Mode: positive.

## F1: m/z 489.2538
70.0656 <32> C4H8N+, 72.0811 <59> C4H10N+, 84.0446 <15> C4H6NO+, 84.0810 <23> C5H10N+, 86.0966 <100> C5H12N+, 101.0712 <4>, 102.0552 <13> C4H8NO2+, 110.0715 <9> C5H8N3+, 118.0864 <13> C5H12NO2+, 129.1025 <28>, 147.1129 <7> C6H15N2O2+, 183.1133 <15> C9H15N2O2+, 187.1080 <9> C8H15N2O3+, 199.1807 <4>, 201.1237 <10> C9H17N2O3+, 215.1039 <4>, 215.1394 <20> C10H19N2O3+, 229.1190 <37> C10H17N2O4+, 229.1550 <9> C11H21N2O3+, 242.1516 <4>, 243.1340 <25> C11H19N2O4+, 247.1289 <7> C10H19N2O5+
What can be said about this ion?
Ion formula C21H37N4O9+; adduct and structure open. Likely class: Polypeptides. Observed at 2.0 min.

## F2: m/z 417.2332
70.0655 <23> C4H8N+, 72.0812 <64> C4H10N+, 74.0603 <6> C3H8NO+, 75.0556 <12> C2H7N2O+, 84.0448 <9> C4H6NO+, 84.0810 <8> C5H10N+, 86.0967 <100> C5H12N+, 102.0553 <8> C4H8NO2+, 110.0715 <5> C5H8N3+, 129.1024 <14>, 141.0663 <5> C6H9N2O2+, 143.1179 <9> C7H15N2O+, 169.0609 <7> C7H9N2O3+, 171.1137 <8> C8H15N2O2+, 183.1134 <7> C9H15N2O2+, 186.0877 <25> C7H12N3O3+, 189.1233 <8> C8H17N2O3+, 191.1030 <7> C7H15N2O4+, 199.1808 <11> C11H23N2O+, 201.1234 <9> C9H17N2O3+, 203.1397 <5> C9H19N2O3+, 229.1188 <11> C10H17N2O4+
What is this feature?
Ion C18H33N4O7+, likely [M+H]+ of C18H32N4O7; structure open. Likely class: Polypeptides. Observed at 1.9 min.

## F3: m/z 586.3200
70.0655 <100> C4H8N+, 72.0812 <19> C4H10N+, 81.0338 <33> C5H5O+, 84.0446 <13> C4H6NO+, 84.0810 <25> C5H10N+, 86.0966 <36> C5H12N+, 110.0713 <16> C5H8N3+, 129.1021 <29>, 136.0621 <81> C5H6N5+, 143.1183 <5> C7H15N2O+, 147.1128 <4> C6H15N2O2+, 183.1494 <14> C10H19N2O+, 185.0919 <8> C8H13N2O3+, 186.1243 <4> C8H16N3O2+, 204.1356 <6>, 211.1445 <5> C11H19N2O2+, 213.0875 <41> C9H13N2O4+, 216.0883 <5> C10H10N5O+, 230.1384 <4>, 284.1237 <31> C12H18N3O5+, 310.1761 <4> C15H24N3O4+, 586.3251 <5> C25H44N7O9+ precursor
What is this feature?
Ion C25H44N7O9+, likely [M+H]+ of C25H43N7O9; structure open. Likely class: Polypeptides. Observed at 2.0 min.
Candidates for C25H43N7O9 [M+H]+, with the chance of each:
  11% CC(NC(=O)C(CC(=O)O)NC(=O)C1CCCN1)C(=O)NC(C(=O)NC(CCCCN)C(=O)NCC(=O)O)C(C)C (in silico)
  89% something else

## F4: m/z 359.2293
70.0655 <77> C4H8N+, 72.0812 <42> C4H10N+, 83.0606 <8> C4H7N2+, 84.0446 <10> C4H6NO+, 84.0810 <17> C5H10N+, 86.0967 <100> C5H12N+, 102.0554 <5> C4H8NO2+, 110.0713 <7> C5H8N3+, 129.1025 <22>, 130.0866 <6> C6H12NO2+, 132.1021 <32> C6H14NO2+, 147.1131 <6> C6H15N2O2+, 155.1182 <5> C8H15N2O+, 182.1292 <37> C9H16N3O+, 183.1132 <30> C9H15N2O2+, 197.1292 <6> C10H17N2O2+, 199.1082 <12> C9H15N2O3+, 200.1395 <12> C9H18N3O2+, 210.1243 <11> C10H16N3O2+, 227.1028 <11> C10H15N2O4+, 243.1346 <6> C11H19N2O4+, 341.2193 <11> C16H29N4O4+ (H2O lost)
What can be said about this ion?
Ion C16H31N4O5+, likely [M+H]+ of C16H30N4O5; structure open. Likely class: Polypeptides. Observed at 1.9 min.

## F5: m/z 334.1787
60.0450 <17> C2H6NO+, 70.0656 <56> C4H8N+, 72.0812 <27> C4H10N+, 74.0605 <12> C3H8NO+, 84.0446 <17> C4H6NO+, 84.0811 <27> C5H10N+, 86.0966 <100> C5H12N+, 102.0551 <8> C4H8NO2+, 110.0715 <37> C5H8N3+, 120.0812 <19> C8H10N+, 129.1027 <14>, 130.0655 <10> C9H8N+, 130.0863 <8> C6H12NO2+, 136.0760 <6> C8H10NO+, 150.0585 <8> C5H12NO2S+, 156.0770 <12> C6H10N3O2+, 157.1340 <52> C8H17N2O+, 169.1339 <6> C9H17N2O+, 173.1288 <6> C8H17N2O2+, 185.1285 <11> C9H17N2O2+, 187.1083 <12> C8H15N2O3+, 188.0709 <14>
Best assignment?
Ion C14H28N3O4S+, likely [M+H]+ of C14H27N3O4S; structure open. Observed at 1.9 min.
Candidates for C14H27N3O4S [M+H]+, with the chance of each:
  30% Ala-Ile-Met, CCC(C)C(NC(=O)C(C)N)C(=O)NC(CCSC)C(=O)O
  8% Ala-Leu-Met, CSCCC(NC(=O)C(CC(C)C)NC(=O)C(C)N)C(=O)O
  62% something else

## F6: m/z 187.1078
60.0449 <33> C2H6NO+, 70.0655 <58> C4H8N+, 72.0812 <100> C4H10N+, 74.0604 <6> C3H8NO+, 84.0447 <18> C4H6NO+, 86.0966 <20> C5H12N+, 87.0555 <28> C3H7N2O+, 87.1001 <9>, 101.0711 <7> C4H9N2O+ (C4H6O2 lost), 102.0550 <7> C4H8NO2+ (C4H7NO lost), 114.0915 <35> C6H12NO+ (C2H3NO2 lost), 116.0708 <6> C5H10NO2+ (C3H5NO lost), 118.0651 <7>, 127.0871 <9> C6H11N2O+ (C2H4O2 lost), 141.0663 <3>, 141.1023 <7> C7H13N2O+ (CH2O2 lost), 142.1233 <8>, 144.0810 <6>, 146.0602 <29>, 159.1131 <73> C7H15N2O2+ (CO lost), 170.0600 <11>, 187.1082 <13> C8H15N2O3+ precursor
Identity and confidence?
Ion formula C8H15N2O3+; adduct and structure open. Observed at 1.9 min.
Candidates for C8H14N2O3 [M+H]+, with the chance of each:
  26% 3-(hydroxymethyl)-6-propan-2-ylpiperazine-2,5-dione, CC(C)C1NC(=O)C(CO)NC1=O
  74% something else

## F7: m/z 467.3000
70.0655 <72> C4H8N+, 72.0812 <30> C4H10N+, 74.0604 <13> C3H8NO+, 84.0445 <22> C4H6NO+, 84.0810 <24> C5H10N+, 86.0966 <75> C5H12N+, 87.1001 <10>, 88.0395 <11> C3H6NO2+, 102.0550 <20> C4H8NO2+, 110.0715 <100> C5H8N3+, 120.0810 <23> C8H10N+, 127.0867 <12> C6H11N2O+, 129.1023 <27>, 136.0760 <34> C8H10NO+, 138.0665 <12> C6H8N3O+, 164.1185 <22> C9H14N3+, 166.0869 <11> C9H12NO2+, 173.0923 <10> C7H13N2O3+, 209.1401 <62> C10H17N4O+, 223.1552 <9>, 237.1351 <52> C11H17N4O2+, 332.2082 <16> C17H26N5O2+
Which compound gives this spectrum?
Ion C22H39N6O5+, likely [M+H]+ of C22H38N6O5; structure open. Likely class: Polypeptides. Observed at 2.0 min.

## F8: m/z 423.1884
70.0655 <77> C4H8N+, 72.0812 <32> C4H10N+, 84.0447 <26> C4H6NO+, 84.0810 <31> C5H10N+, 86.0967 <97> C5H12N+, 90.0550 <21> C3H8NO2+, 102.0552 <28> C4H8NO2+, 110.0715 <36> C5H8N3+, 120.0810 <71> C8H10N+, 129.1025 <30>, 130.0862 <6> C6H12NO2+, 136.0759 <24> C8H10NO+, 147.1133 <7> C6H15N2O2+, 177.1026 <100> C10H13N2O+, 182.0816 <12> C9H12NO3+, 183.1503 <7> C10H19N2O+, 195.0878 <7> C8H11N4O2+, 201.0869 <57> C8H13N2O4+, 205.0976 <11> C11H13N2O2+, 212.0653 <6>, 213.1233 <19> C10H17N2O3+, 310.1740 <7>
Best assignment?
Ion C19H27N4O7+, likely [M+H]+ of C19H26N4O7; structure open. Observed at 1.9 min.
Candidates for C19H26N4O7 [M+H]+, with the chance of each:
  8% CC(NC(=O)C(CCC(=O)O)NC(=O)C(Cc1ccccc1)NC(=O)CN)C(=O)O (in silico)
  4% CC(NC(=O)C(Cc1ccccc1)NC(=O)CN)C(=O)NC(CCC(=O)O)C(=O)O (in silico)
  88% something else

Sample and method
Organism: Mus musculus
Acquired on: Q Exactive
Preparation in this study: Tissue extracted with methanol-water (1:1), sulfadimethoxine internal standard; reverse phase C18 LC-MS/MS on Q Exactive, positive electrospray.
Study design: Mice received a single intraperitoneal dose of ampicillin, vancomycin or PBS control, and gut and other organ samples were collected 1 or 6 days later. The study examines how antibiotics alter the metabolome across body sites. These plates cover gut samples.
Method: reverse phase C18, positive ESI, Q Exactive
Material: ileum
Extract: methanol-water (1:1)
Project: ABX 3D Mouse Plates 1-16
